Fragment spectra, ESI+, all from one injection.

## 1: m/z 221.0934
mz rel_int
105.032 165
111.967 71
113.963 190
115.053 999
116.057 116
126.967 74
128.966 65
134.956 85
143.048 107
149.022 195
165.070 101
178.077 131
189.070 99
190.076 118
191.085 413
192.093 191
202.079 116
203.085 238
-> The ion is C16H13O+. RT = 8.8 min.
Peak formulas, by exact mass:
105.032 C7H5O+
115.053 C9H7+
143.048 C10H7O+ (C6H6 lost)
165.070 C13H9+ (C3H4O lost)
189.070 C15H9+ (CH4O lost)
191.085 C15H11+ (CH2O lost)
203.085 C16H11+ (H2O lost)

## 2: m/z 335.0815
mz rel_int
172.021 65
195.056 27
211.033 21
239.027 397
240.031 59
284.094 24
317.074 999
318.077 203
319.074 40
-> Likely formula C19H14N2O2S ([M+H]+, ion C19H15N2O2S+). RT = 8.6 min.
Peak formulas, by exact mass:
172.021 C10H6NS+
239.027 C13H7N2OS+ (C6H8O lost)
317.074 C19H13N2OS+ (H2O lost)

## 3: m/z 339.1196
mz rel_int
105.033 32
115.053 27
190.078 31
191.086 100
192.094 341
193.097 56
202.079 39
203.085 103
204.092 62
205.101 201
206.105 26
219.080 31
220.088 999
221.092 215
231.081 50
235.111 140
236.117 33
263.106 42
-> Likely formula C20H18O5 ([M+H]+, ion C20H19O5+). RT = 9.6 min.
Chance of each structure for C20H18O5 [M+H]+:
methyl 2-benzyl-4-methoxy-5-oxo-3-phenylfuran-2-carboxylate, COC(=O)C1(Cc2ccccc2)OC(=O)C(OC)=C1c1ccccc1, p=0.13
other, p=0.87
Peak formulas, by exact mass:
191.086 C15H11+
203.085 C16H11+
205.101 C16H13+
231.081 C17H11O+
235.111 C17H15O+
263.106 C18H15O2+ (C2H4O3 lost)

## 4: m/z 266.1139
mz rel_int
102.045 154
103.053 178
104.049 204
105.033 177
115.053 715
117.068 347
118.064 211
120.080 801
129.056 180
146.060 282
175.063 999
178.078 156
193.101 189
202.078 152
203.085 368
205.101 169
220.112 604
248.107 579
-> Likely formula C17H15NO2 ([M+H]+, ion C17H16NO2+). RT = 7.9 min.
Peak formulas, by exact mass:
103.053 C8H7+
104.049 C7H6N+
105.033 C7H5O+
115.053 C9H7+
117.068 C9H9+
118.064 C8H8N+
120.080 C8H10N+
146.060 C9H8NO+
193.101 C15H13+ (C2H3NO2 lost)
203.085 C16H11+ (CH5NO2 lost)
205.101 C16H13+ (CH3NO2 lost)
220.112 C16H14N+ (CH2O2 lost)
248.107 C17H14NO+ (H2O lost)

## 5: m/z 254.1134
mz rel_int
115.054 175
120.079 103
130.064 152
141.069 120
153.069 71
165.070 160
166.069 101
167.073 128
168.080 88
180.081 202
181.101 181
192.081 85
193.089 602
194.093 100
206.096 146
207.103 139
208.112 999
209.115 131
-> Likely formula C16H15NO2 ([M+H]+, ion C16H16NO2+). RT = 3.0 min.
Peak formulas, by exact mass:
115.054 C9H7+
120.079 C8H10N+
130.064 C9H8N+
141.069 C11H9+
153.069 C12H9+
165.070 C13H9+ (C3H7NO2 lost)
168.080 C12H10N+ (C4H6O2 lost)
180.081 C13H10N+ (C3H6O2 lost)
181.101 C14H13+ (C2H3NO2 lost)
192.081 C14H10N+ (C2H6O2 lost)
206.096 C15H12N+ (CH4O2 lost)
208.112 C15H14N+ (CH2O2 lost)

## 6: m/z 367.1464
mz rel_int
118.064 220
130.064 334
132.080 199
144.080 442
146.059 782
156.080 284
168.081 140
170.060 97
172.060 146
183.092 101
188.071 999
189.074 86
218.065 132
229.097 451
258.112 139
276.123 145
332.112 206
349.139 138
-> [M+H]+ of C17H22N2O7. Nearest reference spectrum 1-beta-D-Glucopyranosyl-L-tryptophan, C1(n2cc(CC(N)C(=O)O)c3ccccc32)OC(CO)C(O)C(O)C1O; the fit is partial, so an isomer is as likely. RT = 1.7 min.
Peak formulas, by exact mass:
118.064 C8H8N+
130.064 C9H8N+
132.080 C9H10N+
146.059 C9H8NO+
156.080 C11H10N+
168.081 C12H10N+
170.060 C11H8NO+
172.060 C7H10NO4+
183.092 C12H11N2+
188.071 C11H10NO2+
218.065 C8H12NO6+
229.097 C13H13N2O2+
258.112 C15H16NO3+
276.123 C15H18NO4+ (C2H5NO3 lost)
332.112 C17H18NO6+ (H2O + NH3 lost)

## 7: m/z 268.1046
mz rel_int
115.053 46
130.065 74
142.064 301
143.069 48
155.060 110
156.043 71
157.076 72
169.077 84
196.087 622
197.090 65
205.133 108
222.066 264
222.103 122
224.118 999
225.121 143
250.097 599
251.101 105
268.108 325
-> Likely formula C15H13N3O2 ([M+H]+, ion C15H14N3O2+). Class: Indoles and derivatives. RT = 3.4 min.
Chance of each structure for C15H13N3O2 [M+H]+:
O=C(O)c1c(-c2c[nH]c3ccccc23)nc2n1CCC2 (in silico), p=0.13
other, p=0.87
Peak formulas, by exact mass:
115.053 C9H7+
130.065 C9H8N+
142.064 C10H8N+
155.060 C10H7N2+
156.043 C10H6NO+
157.076 C10H9N2+
169.077 C11H9N2+ (C4H5NO2 lost)
196.087 C12H10N3+ (C3H4O2 lost)
222.103 C14H12N3+ (CH2O2 lost)
224.118 C14H14N3+ (CO2 lost)
250.097 C15H12N3O+ (H2O lost)
268.108 precursor

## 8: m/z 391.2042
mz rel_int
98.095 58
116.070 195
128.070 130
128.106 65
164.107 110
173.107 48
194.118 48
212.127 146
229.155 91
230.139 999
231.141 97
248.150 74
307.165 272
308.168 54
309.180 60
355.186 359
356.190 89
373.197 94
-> Likely formula C17H30N2O8 ([M+H]+, ion C17H31N2O8+). Class: Carboxylic acids and derivatives. RT = 2.1 min.
Chance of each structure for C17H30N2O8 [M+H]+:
CC(C)CC(NCC(=O)C(O)C(O)C(O)CO)C(=O)N1CCCC1C(=O)O (in silico), p=0.17
CCC(C)C(NCC(=O)C(O)C(O)C(O)CO)C(=O)N1CCCC1C(=O)O (in silico), p=0.03
other, p=0.80
Peak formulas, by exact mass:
98.095 C6H12N+
116.070 C5H10NO2+
128.070 C6H10NO2+
128.106 C7H14NO+
164.107 C10H14NO+
173.107 C11H13N2+
194.118 C11H16NO2+
212.127 C11H18NO3+
229.155 C11H21N2O3+
230.139 C11H20NO4+
248.150 C11H22NO5+
307.165 C16H23N2O4+ (CH8O4 lost)
309.180 C16H25N2O4+ (CH6O4 lost)
355.186 C17H27N2O6+ (2 H2O lost)
373.197 C17H29N2O7+ (H2O lost)

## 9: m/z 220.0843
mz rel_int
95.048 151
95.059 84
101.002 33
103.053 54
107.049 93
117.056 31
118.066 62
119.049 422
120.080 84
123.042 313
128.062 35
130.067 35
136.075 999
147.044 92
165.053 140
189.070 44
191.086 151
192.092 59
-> No confident match or formula. RT = 1.8 min

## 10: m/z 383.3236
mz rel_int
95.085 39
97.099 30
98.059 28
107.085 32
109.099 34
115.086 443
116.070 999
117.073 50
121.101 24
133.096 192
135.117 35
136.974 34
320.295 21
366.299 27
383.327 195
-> Likely formula C22H42N2O3 ([M+H]+, ion C22H43N2O3+). Class: Carboxylic acids and derivatives. RT = 9.9 min.
Peak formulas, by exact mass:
115.086 C5H11N2O+
116.070 C5H10NO2+
133.096 C5H13N2O2+
383.327 precursor

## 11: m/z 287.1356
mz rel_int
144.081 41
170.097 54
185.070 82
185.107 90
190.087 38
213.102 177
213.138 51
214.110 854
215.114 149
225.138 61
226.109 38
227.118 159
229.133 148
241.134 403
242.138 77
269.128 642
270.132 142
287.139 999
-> C16H19N2O3+ fits the precursor and fragments; [M+H]+ of C16H18N2O3. Structure not assigned. RT = 3.7 min.
Peak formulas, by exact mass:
170.097 C12H12N+
185.070 C11H9N2O+
185.107 C12H13N2+
190.087 C11H12NO2+ (C5H7NO lost)
213.102 C13H13N2O+ (C3H6O2 lost)
213.138 C14H17N2+ (C2H2O3 lost)
225.138 C15H17N2+ (CH2O3 lost)
227.118 C14H15N2O+ (C2H4O2 lost)
229.133 C14H17N2O+ (C2H2O2 lost)
241.134 C15H17N2O+ (CH2O2 lost)
269.128 C16H17N2O2+ (H2O lost)
287.139 precursor

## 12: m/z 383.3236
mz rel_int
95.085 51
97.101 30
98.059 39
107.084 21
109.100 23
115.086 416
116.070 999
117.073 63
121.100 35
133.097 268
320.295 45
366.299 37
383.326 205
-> Likely formula C22H42N2O3 ([M+H]+, ion C22H43N2O3+). Class: Carboxylic acids and derivatives. RT = 9.9 min.
Peak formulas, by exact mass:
95.085 C7H11+
115.086 C5H11N2O+
116.070 C5H10NO2+
133.097 C5H13N2O2+
320.295 C21H38NO+ (CH5NO2 lost)
383.326 precursor

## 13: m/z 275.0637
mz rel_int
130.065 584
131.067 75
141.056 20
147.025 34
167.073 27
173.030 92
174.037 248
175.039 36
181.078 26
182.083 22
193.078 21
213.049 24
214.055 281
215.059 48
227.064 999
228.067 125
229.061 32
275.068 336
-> Level 4: C13H10N2O5 | [M+H]+. RT = 8.4 min.
Peak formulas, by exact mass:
130.065 C9H8N+
275.068 precursor

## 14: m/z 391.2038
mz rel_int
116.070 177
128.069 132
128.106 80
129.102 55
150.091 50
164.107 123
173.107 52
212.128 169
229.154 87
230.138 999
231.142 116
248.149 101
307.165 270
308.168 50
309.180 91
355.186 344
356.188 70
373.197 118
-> Likely formula C17H30N2O8 ([M+H]+, ion C17H31N2O8+). Class: Carboxylic acids and derivatives. RT = 2.0 min.
Chance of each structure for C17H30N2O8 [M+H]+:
CC(C)CC(NCC(=O)C(O)C(O)C(O)CO)C(=O)N1CCCC1C(=O)O (in silico), p=0.17
CCC(C)C(NCC(=O)C(O)C(O)C(O)CO)C(=O)N1CCCC1C(=O)O (in silico), p=0.03
other, p=0.80
Peak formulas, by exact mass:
116.070 C5H10NO2+
128.069 C6H10NO2+
128.106 C7H14NO+
129.102 C6H13N2O+
150.091 C9H12NO+
164.107 C10H14NO+
173.107 C11H13N2+
212.128 C11H18NO3+
229.154 C11H21N2O3+
230.138 C11H20NO4+
248.149 C11H22NO5+
307.165 C16H23N2O4+ (CH8O4 lost)
309.180 C16H25N2O4+ (CH6O4 lost)
355.186 C17H27N2O6+ (2 H2O lost)
373.197 C17H29N2O7+ (H2O lost)

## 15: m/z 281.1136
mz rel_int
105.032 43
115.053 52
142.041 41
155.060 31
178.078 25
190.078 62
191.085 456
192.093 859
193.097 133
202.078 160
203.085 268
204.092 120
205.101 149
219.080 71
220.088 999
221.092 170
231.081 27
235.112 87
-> Ion C18H17O3+; neutral C18H16O3, RDBE 11; structure open. RT = 9.6 min.
Peak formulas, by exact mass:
105.032 C7H5O+
115.053 C9H7+
191.085 C15H11+ (C3H6O3 lost)
203.085 C16H11+ (C2H6O3 lost)
205.101 C16H13+ (C2H4O3 lost)
219.080 C16H11O+ (C2H6O2 lost)
235.112 C17H15O+ (CH2O2 lost)

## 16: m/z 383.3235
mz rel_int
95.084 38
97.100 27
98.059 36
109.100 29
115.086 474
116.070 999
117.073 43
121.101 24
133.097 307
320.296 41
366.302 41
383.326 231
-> Likely formula C22H42N2O3 ([M+H]+, ion C22H43N2O3+). Class: Carboxylic acids and derivatives. RT = 9.9 min.
Peak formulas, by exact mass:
115.086 C5H11N2O+
116.070 C5H10NO2+
133.097 C5H13N2O2+
320.296 C21H38NO+ (CH5NO2 lost)
366.302 C22H40NO3+ (NH3 lost)
383.326 precursor

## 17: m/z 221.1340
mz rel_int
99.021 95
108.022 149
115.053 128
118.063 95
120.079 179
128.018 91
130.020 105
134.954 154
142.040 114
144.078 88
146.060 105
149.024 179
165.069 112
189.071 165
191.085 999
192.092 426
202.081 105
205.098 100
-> No annotation. RT = 10.0 min

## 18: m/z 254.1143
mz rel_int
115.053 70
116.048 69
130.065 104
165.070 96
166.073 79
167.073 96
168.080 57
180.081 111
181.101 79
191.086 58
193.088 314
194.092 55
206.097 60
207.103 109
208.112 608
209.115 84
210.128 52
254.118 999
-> Likely formula C16H15NO2 ([M+H]+, ion C16H16NO2+). RT = 3.0 min.
Peak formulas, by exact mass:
115.053 C9H7+
116.048 C8H6N+
130.065 C9H8N+
165.070 C13H9+ (C3H7NO2 lost)
168.080 C12H10N+ (C4H6O2 lost)
180.081 C13H10N+ (C3H6O2 lost)
181.101 C14H13+ (C2H3NO2 lost)
191.086 C15H11+ (CH5NO2 lost)
206.097 C15H12N+ (CH4O2 lost)
208.112 C15H14N+ (CH2O2 lost)
210.128 C15H16N+ (CO2 lost)
254.118 precursor

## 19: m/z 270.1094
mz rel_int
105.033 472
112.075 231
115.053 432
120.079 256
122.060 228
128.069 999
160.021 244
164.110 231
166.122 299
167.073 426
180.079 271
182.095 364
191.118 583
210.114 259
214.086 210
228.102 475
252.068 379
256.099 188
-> No confident match or formula. RT = 6.3 min

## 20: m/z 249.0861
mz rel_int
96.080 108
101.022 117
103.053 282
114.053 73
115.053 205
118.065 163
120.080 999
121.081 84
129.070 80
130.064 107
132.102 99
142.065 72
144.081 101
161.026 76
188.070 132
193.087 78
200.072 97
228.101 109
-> Tentative composition C12H13N2O4+. RT = 2.2 min.
Peak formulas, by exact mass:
96.080 C6H10N+
101.022 C4H5O3+
103.053 C8H7+
114.053 C5H8NO2+
115.053 C9H7+
118.065 C8H8N+
120.080 C8H10N+
129.070 C10H9+
130.064 C9H8N+
142.065 C10H8N+
188.070 C11H10NO2+ (CH3NO2 lost)

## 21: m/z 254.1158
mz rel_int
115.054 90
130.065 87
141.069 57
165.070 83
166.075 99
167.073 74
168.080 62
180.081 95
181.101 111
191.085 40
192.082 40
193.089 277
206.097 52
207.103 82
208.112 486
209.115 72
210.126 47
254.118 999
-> Likely formula C16H15NO2 ([M+H]+, ion C16H16NO2+). RT = 3.1 min.
Peak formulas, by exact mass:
115.054 C9H7+
130.065 C9H8N+
141.069 C11H9+
165.070 C13H9+ (C3H7NO2 lost)
168.080 C12H10N+ (C4H6O2 lost)
180.081 C13H10N+ (C3H6O2 lost)
181.101 C14H13+ (C2H3NO2 lost)
191.085 C15H11+ (CH5NO2 lost)
192.082 C14H10N+ (C2H6O2 lost)
206.097 C15H12N+ (CH4O2 lost)
208.112 C15H14N+ (CH2O2 lost)
210.126 C15H16N+ (CO2 lost)
254.118 precursor

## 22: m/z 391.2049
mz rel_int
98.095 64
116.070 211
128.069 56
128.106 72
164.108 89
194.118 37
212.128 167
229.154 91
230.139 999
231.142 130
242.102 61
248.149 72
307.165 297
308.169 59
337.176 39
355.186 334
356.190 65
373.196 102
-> Likely formula C17H30N2O8 ([M+H]+, ion C17H31N2O8+). Class: Carboxylic acids and derivatives. RT = 2.2 min.
Chance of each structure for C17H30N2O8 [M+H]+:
CC(C)CC(NCC(=O)C(O)C(O)C(O)CO)C(=O)N1CCCC1C(=O)O (in silico), p=0.17
CCC(C)C(NCC(=O)C(O)C(O)C(O)CO)C(=O)N1CCCC1C(=O)O (in silico), p=0.03
other, p=0.80
Peak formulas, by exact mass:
98.095 C6H12N+
116.070 C5H10NO2+
128.069 C6H10NO2+
128.106 C7H14NO+
164.108 C10H14NO+
212.128 C11H18NO3+
229.154 C11H21N2O3+
230.139 C11H20NO4+
242.102 C11H16NO5+
248.149 C11H22NO5+
307.165 C16H23N2O4+ (CH8O4 lost)
355.186 C17H27N2O6+ (2 H2O lost)
373.196 C17H29N2O7+ (H2O lost)

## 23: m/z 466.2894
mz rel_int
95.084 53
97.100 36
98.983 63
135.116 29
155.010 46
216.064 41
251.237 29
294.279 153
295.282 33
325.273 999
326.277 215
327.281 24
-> Lipid: LPE 17:1 (C22H44NO7P, [M+H]+). Double-bond position and branching are not determined. RT = 10.4 min.
Peak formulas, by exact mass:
95.084 C7H11+
98.983 H4O4P+
294.279 C19H36NO+
325.273 C20H37O3+

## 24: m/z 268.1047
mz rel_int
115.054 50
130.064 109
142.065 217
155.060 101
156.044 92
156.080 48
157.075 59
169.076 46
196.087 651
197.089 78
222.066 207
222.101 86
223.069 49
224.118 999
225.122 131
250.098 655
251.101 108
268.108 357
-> Likely formula C15H13N3O2 ([M+H]+, ion C15H14N3O2+). Class: Indoles and derivatives. RT = 3.7 min.
Chance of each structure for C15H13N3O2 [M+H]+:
O=C(O)c1c(-c2c[nH]c3ccccc23)nc2n1CCC2 (in silico), p=0.13
other, p=0.87
Peak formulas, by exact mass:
115.054 C9H7+
130.064 C9H8N+
142.065 C10H8N+
155.060 C10H7N2+
156.044 C10H6NO+
156.080 C11H10N+
157.075 C10H9N2+
169.076 C11H9N2+ (C4H5NO2 lost)
196.087 C12H10N3+ (C3H4O2 lost)
222.066 C13H8N3O+ (C2H6O lost)
222.101 C14H12N3+ (CH2O2 lost)
224.118 C14H14N3+ (CO2 lost)
250.098 C15H12N3O+ (H2O lost)
268.108 precursor

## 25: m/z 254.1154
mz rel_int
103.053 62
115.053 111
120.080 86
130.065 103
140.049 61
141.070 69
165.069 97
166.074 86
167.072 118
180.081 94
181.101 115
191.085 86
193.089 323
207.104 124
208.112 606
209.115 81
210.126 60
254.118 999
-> Likely formula C16H15NO2 ([M+H]+, ion C16H16NO2+). RT = 2.4 min.
Peak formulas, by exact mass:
103.053 C8H7+
115.053 C9H7+
120.080 C8H10N+
130.065 C9H8N+
140.049 C10H6N+
141.070 C11H9+
165.069 C13H9+ (C3H7NO2 lost)
180.081 C13H10N+ (C3H6O2 lost)
181.101 C14H13+ (C2H3NO2 lost)
191.085 C15H11+ (CH5NO2 lost)
208.112 C15H14N+ (CH2O2 lost)
210.126 C15H16N+ (CO2 lost)
254.118 precursor

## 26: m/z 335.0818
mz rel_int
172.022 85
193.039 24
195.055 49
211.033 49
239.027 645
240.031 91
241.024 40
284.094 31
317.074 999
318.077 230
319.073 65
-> Likely formula C19H14N2O2S ([M+H]+, ion C19H15N2O2S+). RT = 8.5 min.
Peak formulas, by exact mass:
172.022 C10H6NS+
195.055 C12H7N2O+
211.033 C12H7N2S+
239.027 C13H7N2OS+ (C6H8O lost)
317.074 C19H13N2OS+ (H2O lost)

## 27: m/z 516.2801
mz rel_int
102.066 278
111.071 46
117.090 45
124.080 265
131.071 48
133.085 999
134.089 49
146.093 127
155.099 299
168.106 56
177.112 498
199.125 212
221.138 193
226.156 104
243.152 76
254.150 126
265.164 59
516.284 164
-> Unassigned. RT = 6.0 min

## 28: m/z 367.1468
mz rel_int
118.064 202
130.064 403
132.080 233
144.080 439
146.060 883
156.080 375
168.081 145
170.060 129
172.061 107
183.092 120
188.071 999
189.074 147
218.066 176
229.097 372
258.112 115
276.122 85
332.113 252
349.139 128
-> Formula C17H22N2O7, ion [M+H]+. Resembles 1-beta-D-Glucopyranosyl-L-tryptophan (NC(Cc1cn(C2OC(CO)C(O)C(O)C2O)c2ccccc12)C(=O)O) but not peak for peak; possibly an isomer. Belongs to Nucleosides, nucleotides, and analogues / Nucleoside and nucleotide analogues. RT = 1.7 min.
Peak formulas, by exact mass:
118.064 C8H8N+
130.064 C9H8N+
132.080 C9H10N+
146.060 C9H8NO+
156.080 C11H10N+
168.081 C12H10N+
170.060 C11H8NO+
172.061 C7H10NO4+
183.092 C12H11N2+
188.071 C11H10NO2+
218.066 C8H12NO6+
229.097 C13H13N2O2+
258.112 C15H16NO3+
276.122 C15H18NO4+ (C2H5NO3 lost)
332.113 C17H18NO6+ (H2O + NH3 lost)

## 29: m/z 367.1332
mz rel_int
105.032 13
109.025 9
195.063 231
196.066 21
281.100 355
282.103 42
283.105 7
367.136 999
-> The ion is C16H24NaO8+. RT = 7.5 min

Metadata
Species: Photorhabdus or Xenorhabdus
MS platform: impact
Preparation in this study: Bacterial cultures grown in two media, extracted with methanol, analysed by LC-MS/MS on a Bruker impact qTOF.
Sample: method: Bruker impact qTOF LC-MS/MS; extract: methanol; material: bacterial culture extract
Data set: PhotoXeno Thai screen
Keywords: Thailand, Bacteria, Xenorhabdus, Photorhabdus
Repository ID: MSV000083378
